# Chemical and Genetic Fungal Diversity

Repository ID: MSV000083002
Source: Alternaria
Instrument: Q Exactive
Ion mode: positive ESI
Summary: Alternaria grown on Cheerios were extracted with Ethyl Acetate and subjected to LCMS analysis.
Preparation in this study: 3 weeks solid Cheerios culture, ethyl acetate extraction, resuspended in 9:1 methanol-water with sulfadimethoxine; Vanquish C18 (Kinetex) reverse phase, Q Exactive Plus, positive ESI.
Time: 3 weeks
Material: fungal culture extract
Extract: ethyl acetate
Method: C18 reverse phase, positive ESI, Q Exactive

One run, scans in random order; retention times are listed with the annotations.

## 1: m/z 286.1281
{"ms2": [[102.055, 24, "C4H8NO2+"], [113.060, 49, "C6H9O2+"], [126.091, 48, "C7H12NO+"], [130.065, 20, "C9H8N+"], [158.060, 27, "C10H8NO+"], [172.097, 100, "C8H14NO3+"], [175.086, 22], [206.036, 14], [221.078, 21], [286.128, 17, "C13H20NO6+ precursor"]]}
Call: C13H20NO6+; most likely C13H19NO6 as [M+H]+. No structure assigned. Likely class: Carboxylic acids and derivatives. (p = 0.93). Retention time: 1.02 min.

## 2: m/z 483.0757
{"ms2": [[79.054, 18, "C6H7+"], [95.049, 23, "C6H7O+"], [105.070, 25, "C8H9+"], [107.049, 26, "C7H7O+"], [119.049, 45, "C8H7O+"], [121.028, 54, "C7H5O2+"], [133.065, 18, "C9H9O+"], [161.059, 100, "C10H9O2+"], [189.002, 35, "C6H5O7+"], [259.007, 17]]}
Call: Level 4: C20H19O14+. Retention time: 1.90 min.

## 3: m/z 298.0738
{"ms2": [[130.065, 9, "C9H8N+"], [164.052, 7, "C9H10NS+"], [173.083, 10], [206.063, 50, "C11H12NOS+"], [210.058, 7, "C10H12NO2S+"], [234.058, 6, "C12H12NO2S+"], [238.053, 4, "C11H12NO3S+"], [252.068, 100, "C12H14NO3S+"], [253.072, 9], [298.074, 33, "C13H16NO5S+ precursor"]]}
Call: C13H16NO5S+; most likely C13H15NO5S as [M+H]+. No structure assigned. (p = 0.91). Retention time: 1.41 min.

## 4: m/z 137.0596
{"ms2": [[81.070, 13, "C6H9+"], [91.054, 44, "C7H7+"], [95.049, 40, "C6H7O+"], [108.044, 24], [109.028, 29, "C6H5O2+"], [109.065, 12, "C7H9O+"], [119.049, 100, "C8H7O+"], [120.044, 21], [127.039, 18], [137.059, 37, "C8H9O2+ precursor"]]}
Call: The ion is C8H9O2+. (p = 1.00). Retention time: 1.43 min.

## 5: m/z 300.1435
{"ms2": [[86.060, 8, "C4H8NO+"], [87.044, 20, "C4H7O2+"], [97.028, 8, "C5H5O2+"], [98.060, 39, "C5H8NO+"], [100.076, 17, "C5H10NO+"], [104.070, 7, "C4H10NO2+"], [116.070, 18, "C5H10NO2+"], [168.102, 39, "C9H14NO2+"], [186.112, 100, "C9H16NO3+"], [300.143, 90, "C14H22NO6+ precursor"]]}
Call: The ion is C14H22NO6+. (p = 0.93). Retention time: 0.94 min.

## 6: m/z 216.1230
{"ms2": [[79.054, 42, "C6H7+"], [81.033, 33, "C5H5O+"], [83.049, 59, "C5H7O+"], [95.049, 70, "C6H7O+"], [107.085, 39, "C8H11+"], [111.044, 47, "C6H7O2+"], [135.080, 59, "C9H11O+"], [163.075, 100, "C10H11O2+"], [173.100, 38], [181.086, 35, "C10H13O3+"]]}
Call: The ion is C10H18NO4+. (p = 1.00). Retention time: 1.71 min.

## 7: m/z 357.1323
{"ms2": [[95.049, 11, "C6H7O+"], [105.070, 19, "C8H9+"], [119.049, 5, "C8H7O+"], [133.065, 15, "C9H9O+"], [161.059, 100, "C10H9O2+"], [162.063, 6], [179.070, 4, "C10H11O3+"]]}
Call: The ion is C20H21O6+. (p = 1.00). Retention time: 2.29 min.

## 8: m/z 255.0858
{"ms2": [[81.070, 21, "C6H9+"], [95.085, 15, "C7H11+"], [123.044, 100, "C7H7O2+"], [165.054, 20, "C9H9O3+"], [167.034, 60, "C8H7O4+"], [169.049, 64, "C8H9O4+"], [193.049, 73, "C10H9O4+"], [195.029, 29, "C9H7O5+"], [213.075, 33, "C10H13O5+"], [218.080, 15]]}
Call: C12H15O6+; most likely C12H14O6 as [M+H]+. No structure assigned. (p = 0.98). Retention time: 1.70 min.

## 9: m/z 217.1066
{"ms2": [[79.054, 23, "C6H7+"], [85.065, 100, "C5H9O+"], [95.049, 21, "C6H7O+"], [99.044, 23, "C5H7O2+"], [111.080, 33, "C7H11O+"], [119.049, 24, "C8H7O+"], [137.059, 34, "C8H9O2+"], [159.065, 39, "C7H11O4+"], [181.086, 32, "C10H13O3+"], [217.104, 33, "C10H17O5+ precursor"]]}
Call: Precursor ion composition C10H17O5+; no structure assigned. Retention time: 1.26 min.

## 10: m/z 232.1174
{"ms2": [[55.054, 7, "C4H7+"], [57.034, 8, "C3H5O+"], [72.081, 100], [73.084, 7], [95.049, 23, "C6H7O+"], [137.060, 10, "C8H9O2+"], [151.075, 27, "C9H11O2+"], [165.054, 7, "C9H9O3+"], [179.070, 43, "C10H11O3+"], [215.107, 7]]}
Call: The ion is C10H18NO5+. (p = 1.00). Retention time: 1.09 min.

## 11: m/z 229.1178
{"ms2": [[85.039, 9, "C3H5N2O+"], [86.096, 24, "C5H12N+"], [109.101, 11, "C8H13+"], [113.034, 15, "C4H5N2O2+"], [116.070, 35, "C5H10NO2+"], [141.102, 69, "C7H13N2O+"], [150.055, 8, "C8H8NO2+"], [169.097, 29, "C8H13N2O2+"], [196.988, 8], [211.107, 100, "C10H15N2O3+"]]}
Call: C10H17N2O4+; most likely C10H16N2O4 as [M+H]+. No structure assigned. Likely class: Carboxylic acids and derivatives. (p = 0.99). Retention time: 0.99 min.
Possible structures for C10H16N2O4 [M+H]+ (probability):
  CC(C)CC1NC(=O)C(CC(=O)O)NC1=O: 23%
  something else: 77%

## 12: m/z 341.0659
{"ms2": [[56.965, 2], [121.026, 7, "C5H6NaO2+"], [142.977, 2, "C3H4NaO3S+"], [143.985, 4], [144.993, 17, "C3H6NaO3S+"], [170.001, 6], [219.062, 51, "C10H12NaO4+"], [220.066, 3], [268.037, 7, "C10H13NaO5S+•"], [341.066, 100, "C13H18NaO7S+ precursor"]]}
Call: C13H18NaO7S+; most likely C13H18O7S as [M+Na]+. No structure assigned. (p = 0.95). Retention time: 2.13 min.

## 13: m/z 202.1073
{"ms2": [[56.965, 15], [62.060, 22, "C2H8NO+"], [67.054, 11, "C5H7+"], [84.081, 58, "C5H10N+"], [102.091, 10, "C5H12NO+"], [130.086, 100, "C6H12NO2+"], [156.102, 40, "C8H14NO2+"], [165.091, 17], [183.102, 14], [202.108, 21, "C9H16NO4+ precursor"]]}
Call: The ion is C9H16NO4+. Likely class: Carboxylic acids and derivatives. (p = 1.00). Retention time: 1.68 min.

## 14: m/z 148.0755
{"ms2": [[91.054, 3, "C7H7+"], [93.070, 4, "C7H9+"], [103.054, 3, "C8H7+"], [105.033, 11, "C7H5O+"], [106.065, 46, "C7H8N+"], [107.049, 2, "C7H7O+"], [107.068, 2], [121.028, 2], [121.065, 5, "C8H9O+"], [148.075, 100, "C9H10NO+ precursor"]]}
Call: The ion is C9H10NO+. (p = 1.00). Retention time: 0.87 min.

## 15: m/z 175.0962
{"ms2": [[83.085, 14, "C6H11+"], [87.044, 28, "C4H7O2+"], [101.023, 17, "C4H5O3+"], [111.080, 94, "C7H11O+"], [113.060, 19, "C6H9O2+"], [115.039, 41, "C5H7O3+"], [125.002, 14], [130.065, 18], [139.075, 100, "C8H11O2+"], [157.086, 26, "C8H13O3+"]]}
Call: C8H15O4+; most likely C8H14O4 as [M+H]+. No structure assigned. (p = 0.97). Retention time: 0.77 min.
